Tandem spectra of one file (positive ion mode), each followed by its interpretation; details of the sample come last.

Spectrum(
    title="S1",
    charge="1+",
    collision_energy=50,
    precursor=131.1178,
    msms=[(131.1181, 30, "C6H15N2O+ precursor"), (114.0916, 40, "C6H12NO+ (loss of NH3)"), (103.0542, 28), (86.0963, 100, "C5H12N+ (loss of CH3NO)"), (80.8911, 12), (72.0808, 17, "C4H10N+ (loss of C2H5NO)"), (69.0699, 50, "C5H9+ (loss of CH6N2O)"), (58.0289, 35, "C2H4NO+ (loss of C4H11N)"), (46.0288, 16, "CH4NO+ (loss of C5H11N)"), (42.9700, 14), (41.0386, 16, "C3H5+ (loss of C3H10N2O)")]
)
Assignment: Likely formula C6H14N2O ([M+H]+, ion C6H15N2O+). Likely class: Carboxylic acids and derivatives. tR 7.5 min.
Structure candidates for C6H14N2O [M+H]+, most likely first: N-(5-aminopentyl)formamide, NCCCCCNC=O 0.45; none of these 0.55

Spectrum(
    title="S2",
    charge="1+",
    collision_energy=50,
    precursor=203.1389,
    msms=[(166.1727, 14), (129.1388, 33, "C7H17N2+ (loss of C2H2O3)"), (112.1120, 100, "C7H14N+ (loss of C2H5NO3)"), (97.8701, 12), (86.0966, 22, "C5H12N+"), (84.0807, 62, "C5H10N+"), (58.0650, 19, "C3H8N+")]
)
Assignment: Likely formula C9H18N2O3 ([M+H]+, ion C9H19N2O3+). tR 7.5 min.

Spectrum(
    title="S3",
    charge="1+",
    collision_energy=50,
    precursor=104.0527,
    msms=[(87.0443, 5), (74.0605, 5), (67.8868, 5), (61.0105, 58, "C2H5S+ (loss of C2H5N)"), (58.0649, 25, "C3H8N+ (loss of CH2S)"), (57.0333, 6), (56.0494, 100, "C3H6N+ (loss of CH4S)")]
)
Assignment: The ion is C4H10NS+. Possibly formed in the source. tR 7.5 min.

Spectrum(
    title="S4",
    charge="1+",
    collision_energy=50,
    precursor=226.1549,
    msms=[(209.1285, 100, "C11H17N2O2+ (loss of NH3)"), (186.8238, 24), (154.0734, 30, "C7H10N2O2+•"), (125.0710, 34, "C6H9N2O+"), (115.0868, 29, "C5H11N2O+"), (84.0806, 38, "C5H10N+"), (70.0651, 83, "C4H8N+")]
)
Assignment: Likely formula C11H19N3O2 ([M+H]+, ion C11H20N3O2+). Likely class: Carboxylic acids and derivatives. tR 7.5 min.
Structure candidates for C11H19N3O2 [M+H]+, most likely first: NCCCCC1NC(=O)C2CCCN2C1=O 0.30; none of these 0.70

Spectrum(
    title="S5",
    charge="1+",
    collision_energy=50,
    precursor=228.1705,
    msms=[(211.1440, 100, "C11H19N2O2+ (loss of NH3)"), (183.1485, 42, "C10H19N2O+ (loss of CH3NO)"), (127.0868, 38, "C6H11N2O+"), (112.0761, 33, "C6H10NO+"), (85.0399, 33, "C3H5N2O+"), (84.0810, 52, "C5H10N+"), (82.0648, 29, "C5H8N+"), (72.0807, 39, "C4H10N+"), (70.0650, 25, "C4H8N+")]
)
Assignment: The ion is C11H22N3O2+. Likely class: Carboxylic acids and derivatives. tR 7.5 min.
Structure candidates for C11H21N3O2 [M+H]+, most likely first: 3-(4-aminobutyl)-6-propan-2-ylpiperazine-2,5-dione, CC(C)C1NC(=O)C(CCCCN)NC1=O (in silico) 0.10; none of these 0.90

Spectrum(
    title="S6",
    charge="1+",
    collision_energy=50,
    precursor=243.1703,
    msms=[(232.7506, 13), (197.1282, 15, "C10H17N2O2+ (loss of C2H6O)"), (98.0966, 100, "C6H12N+"), (98.0601, 90, "C5H8NO+"), (86.0965, 24, "C5H12N+"), (84.0808, 34, "C5H10N+"), (84.0445, 32, "C4H6NO+"), (78.8824, 14), (70.0652, 28, "C4H8N+")]
)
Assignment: The ion is C12H23N2O3+. tR 7.5 min.

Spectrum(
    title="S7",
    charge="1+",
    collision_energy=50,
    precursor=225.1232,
    msms=[(112.9536, 20), (111.0556, 42, "C5H7N2O+"), (98.0600, 19, "C5H8NO+"), (86.0966, 61, "C5H12N+"), (84.0442, 100, "C4H6NO+"), (70.0651, 25, "C4H8N+"), (59.9190, 17), (54.9964, 23)]
)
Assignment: The ion is C11H17N2O3+. tR 7.5 min.
Structure candidates, most likely first: CC(C)CC1NC(=O)C2CC(=O)CN2C1=O as [M+H]+ (in silico) 0.04; CC(C)CC1NC(=O)C(CCC(=O)O)NC1=O as [M+H-H2O]+ 0.03; Pyroglutamylleucine, CC(C)CC(NC(=O)C1CCC(=O)N1)C(=O)O as [M+H-H2O]+ 0.03; none of these 0.90

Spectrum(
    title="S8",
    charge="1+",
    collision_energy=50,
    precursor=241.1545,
    msms=[(241.1545, 17, "C12H21N2O3+ precursor"), (174.8629, 12), (162.7960, 14), (86.0962, 61, "C5H12N+"), (72.0807, 100, "C4H10N+"), (70.0651, 25, "C4H8N+"), (69.0516, 13), (55.0542, 27, "C4H7+")]
)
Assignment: The ion is C12H21N2O3+. Likely class: Carboxylic acids and derivatives. tR 7.5 min.

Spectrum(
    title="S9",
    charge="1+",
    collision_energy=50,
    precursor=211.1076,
    msms=[(183.1122, 12, "C9H15N2O2+ (loss of CO)"), (111.0557, 21, "C5H7N2O+"), (98.0599, 100, "C5H8NO+"), (84.0443, 14, "C4H6NO+"), (72.0807, 14, "C4H10N+"), (70.0650, 69, "C4H8N+")]
)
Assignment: The ion is C10H15N2O3+. tR 7.5 min.

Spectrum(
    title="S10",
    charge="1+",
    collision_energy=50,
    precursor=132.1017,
    msms=[(86.0963, 100, "C5H12N+ (loss of CH2O2)"), (86.0603, 5), (84.0444, 5), (69.0698, 7, "C5H9+ (loss of CH5NO2)"), (68.0495, 4), (58.0287, 8), (57.0334, 22), (56.0494, 8), (44.0494, 13, "C2H6N+ (loss of C4H8O2)"), (41.0386, 4, "C3H5+ (loss of C3H9NO2)")]
)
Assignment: [M+H]+ of C6H13NO2. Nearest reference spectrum Leucine, CC(C)CC(N)C(=O)O; the fit is partial, so an isomer is as likely. Compound class: Organic acids and derivatives / Carboxylic acids and derivatives. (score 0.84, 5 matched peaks). tR 7.5 min.

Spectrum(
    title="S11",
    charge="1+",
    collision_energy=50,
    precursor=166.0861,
    msms=[(120.0807, 100, "C8H10N+ (loss of CH2O2)"), (103.0541, 15, "C8H7+ (loss of CH5NO2)"), (70.0652, 4)]
)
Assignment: Neutral formula C9H11NO2 ([M+H]+); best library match Phenylalanine, SMILES NC(Cc1ccccc1)C(=O)O. Belongs to Carboxylic acids and derivatives. tR 7.5 min.

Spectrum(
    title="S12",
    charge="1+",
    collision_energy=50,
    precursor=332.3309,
    msms=[(332.3311, 39, "C23H42N+ precursor"), (240.2685, 24, "C16H34N+ (loss of C7H8)"), (91.0541, 100, "C7H7+"), (58.0650, 40, "C3H8N+")]
)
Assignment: [M]+ of C23H42N: Benzyl-dimethyl-tetradecylammonium, CCCCCCCCCCCCCC[N+](C)(C)Cc1ccccc1, or an isomer much like it. Likely class: Benzene and substituted derivatives. tR 7.5 min.
Structure candidates for C23H42N [M]+, most likely first: Benzyl-dimethyl-tetradecylammonium, CCCCCCCCCCCCCC[N+](C)(C)Cc1ccccc1 0.97; none of these 0.03

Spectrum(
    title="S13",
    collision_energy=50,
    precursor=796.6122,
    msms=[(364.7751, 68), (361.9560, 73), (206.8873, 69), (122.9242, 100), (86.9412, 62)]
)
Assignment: No annotation. tR 7.5 min.

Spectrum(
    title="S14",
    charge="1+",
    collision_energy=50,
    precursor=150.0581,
    msms=[(133.0320, 18, "C5H9O2S+ (loss of NH3)"), (104.0527, 43, "C4H10NS+ (loss of CH2O2)"), (102.0546, 12, "C4H8NO2+ (loss of CH4S)"), (87.0264, 11, "C4H7S+ (loss of CH5NO2)"), (84.0444, 6, "C4H6NO+ (loss of CH6OS)"), (61.0106, 73, "C2H5S+ (loss of C3H7NO2)"), (56.0494, 100, "C3H6N+ (loss of C2H6O2S)")]
)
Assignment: [M+H]+ of Methionine (C5H11NO2S); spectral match. CSCCC(N)C(=O)O. Belongs to Organic acids and derivatives > Carboxylic acids and derivatives. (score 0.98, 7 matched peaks). tR 7.5 min.

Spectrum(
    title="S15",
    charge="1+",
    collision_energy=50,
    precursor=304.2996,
    msms=[(304.2993, 35, "C21H38N+ precursor"), (212.2373, 25, "C14H30N+ (loss of C7H8)"), (91.0541, 100, "C7H7+"), (58.0651, 40, "C3H8N+")]
)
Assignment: The ion is C21H38N+. Likely class: Benzene and substituted derivatives. tR 7.5 min.

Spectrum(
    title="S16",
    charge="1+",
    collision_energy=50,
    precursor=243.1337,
    msms=[(240.1834, 14), (197.1279, 13, "C10H17N2O2+ (loss of CH2O2)"), (98.0961, 100, "C6H12N+"), (98.0599, 97, "C5H8NO+"), (86.0965, 23, "C5H12N+"), (84.0808, 52, "C5H10N+"), (84.0440, 14, "C4H6NO+"), (70.0651, 44, "C4H8N+")]
)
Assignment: The ion is C11H19N2O4+. tR 7.5 min.

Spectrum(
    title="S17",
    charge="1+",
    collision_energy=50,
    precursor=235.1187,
    msms=[(235.1189, 80, "C11H15N4O2+ precursor"), (162.1028, 11, "C9H12N3+ (loss of C2H3NO2)"), (145.9797, 9), (110.0712, 100, "C5H8N3+"), (90.1231, 9), (82.0526, 19), (70.0650, 29, "C4H8N+")]
)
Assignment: The ion is C11H15N4O2+. Likely class: Carboxylic acids and derivatives. tR 7.5 min.

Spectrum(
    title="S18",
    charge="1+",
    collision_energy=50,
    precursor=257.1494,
    msms=[(126.0551, 18, "C6H8NO2+"), (112.1123, 15, "C7H14N+"), (98.0964, 100, "C6H12N+"), (98.0599, 83, "C5H8NO+"), (84.0808, 22, "C5H10N+"), (70.0648, 36, "C4H8N+")]
)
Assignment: Likely formula C12H20N2O4 ([M+H]+, ion C12H21N2O4+). Likely class: Carboxylic acids and derivatives. tR 7.5 min.
Structure candidates for C12H20N2O4 [M+H]+, most likely first: CCC(C)C(NC(=O)CN1CCCC1=O)C(=O)O 0.10; CC(C)CC(NC(=O)C1CCCN1C=O)C(=O)O (in silico) 0.06; CCC(C)C(NC(=O)C1CCCN1C=O)C(=O)O (in silico) 0.05; CC(C)CC(NC(=O)CN1CCCC1=O)C(=O)O 0.03; none of these 0.76

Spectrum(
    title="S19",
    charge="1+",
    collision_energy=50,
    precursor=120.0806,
    msms=[(120.0807, 100, "C8H10N+ precursor"), (103.0541, 58, "C8H7+ (loss of NH3)"), (102.0550, 4), (93.0698, 8, "C7H9+ (loss of HCN)"), (91.0543, 5, "C7H7+ (loss of CH3N)"), (84.0443, 3), (77.0387, 3, "C6H5+ (loss of C2H5N)"), (74.0599, 29), (57.0334, 2), (56.0494, 26, "C3H6N+ (loss of C5H4)")]
)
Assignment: The ion is C8H10N+. Possibly formed in the source. tR 7.5 min.

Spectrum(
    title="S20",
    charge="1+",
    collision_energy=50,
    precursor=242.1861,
    msms=[(225.1599, 100, "C12H21N2O2+ (loss of NH3)"), (197.1653, 35, "C11H21N2O+ (loss of CH3NO)"), (141.1019, 50, "C7H13N2O+"), (113.1081, 24, "C6H13N2+"), (112.0760, 46, "C6H10NO+"), (86.0965, 54, "C5H12N+"), (85.0397, 51, "C3H5N2O+"), (84.0809, 68, "C5H10N+"), (78.0308, 19), (66.0833, 20), (55.0086, 20)]
)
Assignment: Likely formula C12H23N3O2 ([M+H]+, ion C12H24N3O2+). tR 7.5 min.
Structure candidates for C12H23N3O2 [M+H]+, most likely first: 3-(4-aminobutyl)-6-(2-methylpropyl)piperazine-2,5-dione, CC(C)CC1NC(=O)C(CCCCN)NC1=O 0.34; 3-(4-aminobutyl)-6-[(2S)-butan-2-yl]piperazine-2,5-dione, CCC(C)C1NC(=O)C(CCCCN)NC1=O (in silico) 0.12; none of these 0.54

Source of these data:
Acquired on: Thermo Orbitrap Exploris 240
This injection: run type: blank; material: Bacterial cells
Title: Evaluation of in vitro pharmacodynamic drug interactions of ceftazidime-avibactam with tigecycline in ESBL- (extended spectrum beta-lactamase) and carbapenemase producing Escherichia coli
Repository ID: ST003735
